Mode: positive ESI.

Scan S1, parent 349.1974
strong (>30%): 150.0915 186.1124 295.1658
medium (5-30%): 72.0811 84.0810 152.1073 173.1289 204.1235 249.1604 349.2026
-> C15H29N2O7+; most likely C15H28N2O7 as [M+H]+. No structure assigned. Estimated probability 0.92. Observed at 31 s.
Fragment ions: 295.1658 = C15H23N2O4+ (loss of 3 H2O); 249.1604 = C14H21N2O2+; 204.1235 = C9H18NO4+; 186.1124 = C9H16NO3+; 173.1289 = C8H17N2O2+; 152.1073 = C9H14NO+; 150.0915 = C9H12NO+; 84.0810 = C5H10N+; 72.0811 = C4H10N+

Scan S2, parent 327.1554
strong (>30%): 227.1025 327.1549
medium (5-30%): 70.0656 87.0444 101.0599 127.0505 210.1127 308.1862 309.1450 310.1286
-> The ion is C15H23N2O6+. Estimated probability 0.96. Observed at 33 s.
Fragment ions: 327.1549 = C15H23N2O6+ (precursor); 310.1286 = C15H20NO6+ (loss of NH3); 309.1450 = C15H21N2O5+ (loss of H2O); 227.1025 = C10H15N2O4+; 210.1127 = C11H16NO3+; 127.0505 = C5H7N2O2+; 101.0599 = C5H9O2+; 87.0444 = C4H7O2+; 70.0656 = C4H8N+

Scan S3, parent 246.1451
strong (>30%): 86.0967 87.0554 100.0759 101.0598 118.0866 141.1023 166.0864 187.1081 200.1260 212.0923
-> C10H20N3O4+; most likely C10H19N3O4 as [M+H]+. No structure assigned. Class: Carboxylic acids and derivatives. Estimated probability 0.96. Observed at 34 s.
Fragment ions: 187.1081 = C8H15N2O3+ (loss of C2H5NO); 166.0864 = C9H12NO2+ (loss of CH8N2O2); 141.1023 = C7H13N2O+; 118.0866 = C5H12NO2+; 101.0598 = C5H9O2+; 100.0759 = C5H10NO+; 87.0554 = C3H7N2O+; 86.0967 = C5H12N+
Candidates for C10H19N3O4 [M+H]+, with the chance of each: Asparaginyl-Isoleucine, CCC(C)C(NC(=O)C(N)CC(N)=O)C(=O)O, p=6%; Asn-Leu, CC(C)CC(NC(=O)C(N)CC(N)=O)C(=O)O, p=5%; not listed, p=89%

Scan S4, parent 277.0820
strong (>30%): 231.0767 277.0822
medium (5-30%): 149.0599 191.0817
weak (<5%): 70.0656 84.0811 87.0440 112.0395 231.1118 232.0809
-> C13H13N2O5+; most likely C13H12N2O5 as [M+H]+. No structure assigned. Estimated probability 0.76. Observed at 37 s.
Fragment ions: 277.0822 = C13H13N2O5+ (precursor); 231.0767 = C12H11N2O3+ (loss of CH2O2); 191.0817 = C10H11N2O2+ (loss of C3H2O3); 149.0599 = C9H9O2+; 70.0656 = C4H8N+

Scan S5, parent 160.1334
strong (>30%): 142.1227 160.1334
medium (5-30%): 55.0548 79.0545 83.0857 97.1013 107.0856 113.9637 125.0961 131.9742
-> Level 3: C8H17NO2 | [M+H]+ | 8-aminooctanoic acid or isomer | NCCCCCCCC(=O)O. Belongs to Fatty Acyls. Observed at 39 s.
Fragment ions: 160.1334 = C8H18NO2+ (precursor); 142.1227 = C8H16NO+ (loss of H2O); 125.0961 = C8H13O+ (loss of H2O + NH3); 107.0856 = C8H11+ (loss of 2 H2O + NH3); 97.1013 = C7H13+ (loss of CH5NO2); 83.0857 = C6H11+ (loss of C2H7NO2); 79.0545 = C6H7+ (loss of C2H11NO2); 55.0548 = C4H7+

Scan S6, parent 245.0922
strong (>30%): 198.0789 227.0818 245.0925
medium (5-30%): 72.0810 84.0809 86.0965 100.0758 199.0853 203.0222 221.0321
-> The ion is C13H13N2O3+. Estimated probability 0.96. Observed at 41 s.
Fragment ions: 245.0925 = C13H13N2O3+ (precursor); 227.0818 = C13H11N2O2+ (loss of H2O); 198.0789 = C12H10N2O+•

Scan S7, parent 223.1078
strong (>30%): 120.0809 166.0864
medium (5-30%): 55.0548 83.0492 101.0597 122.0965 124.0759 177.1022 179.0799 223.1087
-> C11H14N2O3, [M+H]+: Glycyl-L-phenylalanine or an isomer (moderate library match). NCC(=O)NC(Cc1ccccc1)C(=O)O. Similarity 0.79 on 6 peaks. Observed at 47 s.
Fragment ions: 223.1087 = C11H15N2O3+ (precursor); 177.1022 = C10H13N2O+ (loss of CH2O2); 166.0864 = C9H12NO2+ (loss of C2H3NO); 120.0809 = C8H10N+

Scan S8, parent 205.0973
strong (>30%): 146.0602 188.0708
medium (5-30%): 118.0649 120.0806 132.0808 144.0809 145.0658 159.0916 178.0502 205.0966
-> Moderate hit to Tryptophan, NC(Cc1c[nH]c2ccccc12)C(=O)O; C11H12N2O2 as [M+H]+. The formula is firmer than the structure. Could also be O=C(O)CNCc1c[nH]c2ccccc12. Class: Organoheterocyclic compounds > Indoles and derivatives. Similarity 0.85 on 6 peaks. Observed at 47 s.
Fragment ions: 205.0966 = C11H13N2O2+ (precursor); 188.0708 = C11H10NO2+ (loss of NH3); 159.0916 = C10H11N2+ (loss of CH2O2); 146.0602 = C9H8NO+ (loss of C2H5NO); 144.0809 = C10H10N+ (loss of CH3NO2); 132.0808 = C9H10N+ (loss of C2H3NO2); 118.0649 = C8H8N+ (loss of C3H5NO2)

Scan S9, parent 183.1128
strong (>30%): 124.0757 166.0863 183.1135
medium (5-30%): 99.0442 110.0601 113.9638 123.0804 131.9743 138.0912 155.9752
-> The ion is C9H15N2O2+. Estimated probability 1.00. Observed at 75 s.
Fragment ions: 183.1135 = C9H15N2O2+ (precursor); 166.0863 = C9H12NO2+ (loss of NH3); 138.0912 = C8H12NO+ (loss of CH3NO); 124.0757 = C7H10NO+ (loss of C2H5NO); 123.0804 = C8H11O+ (loss of CH4N2O); 110.0601 = C6H8NO+ (loss of C3H7NO); 99.0442 = C5H7O2+ (loss of C4H8N2)

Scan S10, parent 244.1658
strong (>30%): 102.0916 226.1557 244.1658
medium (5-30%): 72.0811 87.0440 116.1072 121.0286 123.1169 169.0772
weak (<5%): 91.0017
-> Ion formula probably C11H22N3O3+. Estimated probability 0.77. Observed at 109 s.
Fragment ions: 244.1658 = C11H22N3O3+ (precursor); 226.1557 = C11H20N3O2+ (loss of H2O); 123.1169 = C9H15+; 121.0286 = C7H5O2+; 116.1072 = C6H14NO+; 102.0916 = C5H12NO+; 87.0440 = C4H7O2+; 72.0811 = C4H10N+

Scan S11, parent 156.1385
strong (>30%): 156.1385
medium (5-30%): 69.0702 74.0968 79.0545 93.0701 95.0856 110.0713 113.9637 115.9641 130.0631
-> The ion is C9H18NO+. Estimated probability 1.00. Observed at 109 s.
Fragment ions: 156.1385 = C9H18NO+ (precursor); 95.0856 = C7H11+ (loss of C2H7NO); 93.0701 = C7H9+ (loss of C2H9NO); 79.0545 = C6H7+ (loss of C3H11NO); 74.0968 = C4H12N+ (loss of C5H6O); 69.0702 = C5H9+ (loss of C4H9NO)
Candidates for C9H19NO2 [M+H-H2O]+, with the chance of each: 9-aminononanoic acid, NCCCCCCCCC(=O)O, p=39%; not listed, p=61%

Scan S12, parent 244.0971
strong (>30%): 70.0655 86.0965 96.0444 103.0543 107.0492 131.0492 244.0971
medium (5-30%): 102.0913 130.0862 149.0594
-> Ion formula probably C14H14NO3+. Estimated probability 0.86. Observed at 127 s.
Fragment ions: 244.0971 = C14H14NO3+ (precursor); 149.0594 = C9H9O2+ (loss of C5H5NO); 131.0492 = C9H7O+; 107.0492 = C7H7O+; 103.0543 = C8H7+; 96.0444 = C5H6NO+; 70.0655 = C4H8N+
Candidates for C14H14NO3 [M]+, with the chance of each: 2-(3-hydroxypyridin-1-ium-1-yl)-3-phenylpropanoate, O=C(O)C(Cc1ccccc1)[n+]1cccc(O)c1, p=30%; not listed, p=70%

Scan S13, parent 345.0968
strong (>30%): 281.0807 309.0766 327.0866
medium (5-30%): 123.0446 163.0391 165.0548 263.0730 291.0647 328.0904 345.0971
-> The ion is C18H17O7+. Estimated probability 0.97. Observed at 136 s.
Fragment ions: 345.0971 = C18H17O7+ (precursor); 327.0866 = C18H15O6+ (loss of H2O); 309.0766 = C18H13O5+ (loss of 2 H2O); 291.0647 = C18H11O4+ (loss of 3 H2O); 281.0807 = C17H13O4+ (loss of CH2O2 + H2O); 165.0548 = C9H9O3+; 163.0391 = C9H7O3+; 123.0446 = C7H7O2+

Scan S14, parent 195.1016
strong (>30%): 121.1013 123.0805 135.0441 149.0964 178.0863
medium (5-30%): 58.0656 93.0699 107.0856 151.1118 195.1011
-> C11H15O3+; most likely C11H14O3 as [M+H]+. No structure assigned. Estimated probability 0.96. Observed at 144 s.
Fragment ions: 195.1011 = C11H15O3+ (precursor); 151.1118 = C10H15O+ (loss of CO2); 149.0964 = C10H13O+ (loss of CH2O2); 135.0441 = C8H7O2+ (loss of C3H8O); 123.0805 = C8H11O+ (loss of C3H4O2); 121.1013 = C9H13+ (loss of C2H2O3); 107.0856 = C8H11+ (loss of C3H4O3); 93.0699 = C7H9+

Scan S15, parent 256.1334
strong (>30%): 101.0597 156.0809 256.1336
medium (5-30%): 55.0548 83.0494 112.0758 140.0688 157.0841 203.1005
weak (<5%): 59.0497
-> C16H18NO2+; most likely C16H18NO2 as [M]+. No structure assigned. Class: Pyridines and derivatives. Estimated probability 0.93. Observed at 145 s.
Fragment ions: 256.1336 = C16H18NO2+ (precursor); 156.0809 = C11H10N+; 112.0758 = C6H10NO+; 101.0597 = C5H9O2+; 83.0494 = C5H7O+; 59.0497 = C3H7O+; 55.0548 = C4H7+
Candidates for C16H18NO2 [M]+, with the chance of each: O=C(O)CCCC[n+]1ccc(-c2ccccc2)cc1 (in silico), p=18%; O=C(O)CCCC[n+]1cccc(-c2ccccc2)c1 (in silico), p=3%; not listed, p=79%

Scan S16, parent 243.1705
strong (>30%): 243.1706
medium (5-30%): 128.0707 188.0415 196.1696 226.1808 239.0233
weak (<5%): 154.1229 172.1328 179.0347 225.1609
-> The ion is C12H23N2O3+. Estimated probability 0.94. Observed at 155 s.
Fragment ions: 243.1706 = C12H23N2O3+ (precursor); 225.1609 = C12H21N2O2+ (loss of H2O); 172.1328 = C9H18NO2+ (loss of C3H5NO); 154.1229 = C9H16NO+ (loss of C3H7NO2); 128.0707 = C6H10NO2+

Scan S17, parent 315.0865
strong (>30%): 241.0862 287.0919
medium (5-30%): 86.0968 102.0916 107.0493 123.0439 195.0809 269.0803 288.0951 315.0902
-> The ion is C17H15O6+. Estimated probability 1.00. Observed at 155 s.
Fragment ions: 315.0902 = C17H15O6+ (precursor); 287.0919 = C16H15O5+ (loss of CO); 269.0803 = C16H13O4+ (loss of CH2O2); 241.0862 = C15H13O3+ (loss of C2H2O3); 195.0809 = C14H11O+; 123.0439 = C7H7O2+; 107.0493 = C7H7O+

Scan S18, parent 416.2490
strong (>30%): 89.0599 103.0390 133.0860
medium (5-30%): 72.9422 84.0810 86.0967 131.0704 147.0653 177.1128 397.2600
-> C17H38NO10+; most likely C17H34O10 as [M+NH4]+. No structure assigned. Estimated probability 0.91. Observed at 166 s.
Fragment ions: 177.1128 = C8H17O4+; 147.0653 = C6H11O4+; 133.0860 = C6H13O3+; 131.0704 = C6H11O3+; 103.0390 = C4H7O3+; 89.0599 = C4H9O2+
Candidates for C17H34O10 [M+NH4]+, with the chance of each: COC(=O)COCCOCCOCCOCCOCCOCCOCCO, p=37%; O=C(O)CCOCCOCCOCCOCCOCCOCCOCCO, p=7%; not listed, p=56%

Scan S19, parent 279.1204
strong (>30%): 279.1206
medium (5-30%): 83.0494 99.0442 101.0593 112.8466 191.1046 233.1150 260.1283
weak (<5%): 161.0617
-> The ion is C13H20NaO5+. This ion alone may not settle the call. Estimated probability 0.90. Observed at 180 s.
Fragment ions: 279.1206 = C13H20NaO5+ (precursor); 233.1150 = C12H18NaO3+ (loss of CH2O2); 191.1046 = C10H16NaO2+ (loss of C3H4O3); 101.0593 = C5H9O2+; 99.0442 = C5H7O2+; 83.0494 = C5H7O+

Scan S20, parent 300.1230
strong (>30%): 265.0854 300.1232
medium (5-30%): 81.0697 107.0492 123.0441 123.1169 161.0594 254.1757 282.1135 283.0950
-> The ion is C17H18NO4+. Estimated probability 1.00. Observed at 181 s.
Fragment ions: 300.1232 = C17H18NO4+ (precursor); 282.1135 = C17H16NO3+ (loss of H2O); 265.0854 = C17H13O3+ (loss of H2O + NH3); 161.0594 = C10H9O2+; 123.0441 = C7H7O2+; 107.0492 = C7H7O+; 81.0697 = C6H9+

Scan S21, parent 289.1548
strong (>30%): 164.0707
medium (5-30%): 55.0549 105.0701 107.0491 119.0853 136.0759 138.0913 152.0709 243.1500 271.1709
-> The ion is C16H21N2O3+. Estimated probability 0.97. Observed at 186 s.
Fragment ions: 243.1500 = C15H19N2O+ (loss of CH2O2); 164.0707 = C9H10NO2+; 152.0709 = C8H10NO2+; 138.0913 = C8H12NO+; 136.0759 = C8H10NO+; 119.0853 = C9H11+; 107.0491 = C7H7O+; 105.0701 = C8H9+; 55.0549 = C4H7+

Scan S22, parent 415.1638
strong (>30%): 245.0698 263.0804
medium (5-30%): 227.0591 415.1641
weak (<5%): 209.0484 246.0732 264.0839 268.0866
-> Unassigned. Observed at 193 s.

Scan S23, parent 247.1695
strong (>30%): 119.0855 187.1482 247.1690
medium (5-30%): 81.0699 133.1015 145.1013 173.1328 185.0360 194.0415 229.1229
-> The ion is C16H23O2+. Estimated probability 1.00. Observed at 207 s.
Fragment ions: 247.1690 = C16H23O2+ (precursor); 187.1482 = C14H19+ (loss of C2H4O2); 173.1328 = C13H17+ (loss of C3H6O2); 145.1013 = C11H13+; 133.1015 = C10H13+; 119.0855 = C9H11+; 81.0699 = C6H9+
Candidates for C16H22O2 [M+H]+, with the chance of each: C=C1CCCC2(C)CC3OC(=O)C4(CC4)C3CC12, p=15%; O=C1CC2CCC3(CC3)C3CCC4(CC4)C3C2O1, p=5%; not listed, p=80%

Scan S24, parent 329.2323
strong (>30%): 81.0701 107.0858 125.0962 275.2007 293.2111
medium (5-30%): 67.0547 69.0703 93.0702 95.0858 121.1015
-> The ion is C18H33O5+. Estimated probability 1.00. Observed at 210 s.
Fragment ions: 293.2111 = C18H29O3+ (loss of 2 H2O); 275.2007 = C18H27O2+ (loss of 3 H2O); 125.0962 = C8H13O+; 121.1015 = C9H13+; 107.0858 = C8H11+; 95.0858 = C7H11+; 93.0702 = C7H9+; 81.0701 = C6H9+; 69.0703 = C5H9+; 67.0547 = C5H7+

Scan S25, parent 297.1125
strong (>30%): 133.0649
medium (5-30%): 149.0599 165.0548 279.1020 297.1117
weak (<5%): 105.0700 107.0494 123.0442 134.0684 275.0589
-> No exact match. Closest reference: Enterolactone, O=C1OCC(Cc2cccc(O)c2)C1Cc1cccc(O)c1 ([M+H-H2O]+ 281.1172), shifted by +15.9949 (+O). That gives C18H17O4+. Most simply an extra oxygen (hydroxylated or oxidized form), position undetermined. The formula is firmer than the structure. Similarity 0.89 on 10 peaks. Observed at 214 s.
Fragment ions: 297.1117 = C18H17O4+ (precursor); 279.1020 = C18H15O3+ (loss of H2O); 165.0548 = C9H9O3+; 149.0599 = C9H9O2+; 133.0649 = C9H9O+; 123.0442 = C7H7O2+; 107.0494 = C7H7O+; 105.0700 = C8H9+

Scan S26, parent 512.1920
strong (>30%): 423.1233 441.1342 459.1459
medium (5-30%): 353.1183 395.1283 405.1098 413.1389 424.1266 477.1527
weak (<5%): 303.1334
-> No annotation. Observed at 215 s.

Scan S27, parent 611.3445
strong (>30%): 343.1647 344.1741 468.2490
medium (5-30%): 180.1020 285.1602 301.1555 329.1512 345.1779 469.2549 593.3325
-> C33H47N4O7+; most likely C33H46N4O7 as [M+H]+. No structure assigned. Class: Tetrapyrroles and derivatives. Estimated probability 0.97. Observed at 221 s.
Fragment ions: 593.3325 = C33H45N4O6+ (loss of H2O); 468.2490 = C26H34N3O5+; 344.1741 = C19H24N2O4+•; 343.1647 = C19H23N2O4+; 301.1555 = C17H21N2O3+; 285.1602 = C17H21N2O2+; 180.1020 = C10H14NO2+

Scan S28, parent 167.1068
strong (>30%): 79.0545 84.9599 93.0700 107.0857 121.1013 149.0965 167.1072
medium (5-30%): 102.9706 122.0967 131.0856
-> The ion is C10H15O2+. Estimated probability 1.00. Observed at 222 s.
Fragment ions: 167.1072 = C10H15O2+ (precursor); 149.0965 = C10H13O+ (loss of H2O); 131.0856 = C10H11+ (loss of 2 H2O); 121.1013 = C9H13+ (loss of CH2O2); 107.0857 = C8H11+ (loss of C2H4O2); 93.0700 = C7H9+ (loss of C3H6O2); 79.0545 = C6H7+ (loss of C4H8O2)

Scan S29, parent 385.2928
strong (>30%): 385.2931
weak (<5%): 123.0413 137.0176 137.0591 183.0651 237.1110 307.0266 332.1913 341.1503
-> Unknown. Observed at 224 s.

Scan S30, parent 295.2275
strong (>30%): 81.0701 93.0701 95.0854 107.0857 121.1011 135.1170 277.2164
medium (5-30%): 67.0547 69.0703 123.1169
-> The ion is C18H31O3+. Estimated probability 1.00. Observed at 225 s.
Fragment ions: 277.2164 = C18H29O2+ (loss of H2O); 135.1170 = C10H15+; 123.1169 = C9H15+; 121.1011 = C9H13+; 107.0857 = C8H11+; 95.0854 = C7H11+; 93.0701 = C7H9+; 81.0701 = C6H9+; 69.0703 = C5H9+; 67.0547 = C5H7+

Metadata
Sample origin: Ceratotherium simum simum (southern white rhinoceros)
Acquired on: Q Exactive
Material: feces
Setting: zoo
Sex: female
Health: healthy
Extract: methanol-water (1:1)
Latitude and longitude as deposited: 32.88 N, 117.23 W
Method: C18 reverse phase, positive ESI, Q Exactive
Title: SD Zoo - Rhino fecal samples 2019
Accession: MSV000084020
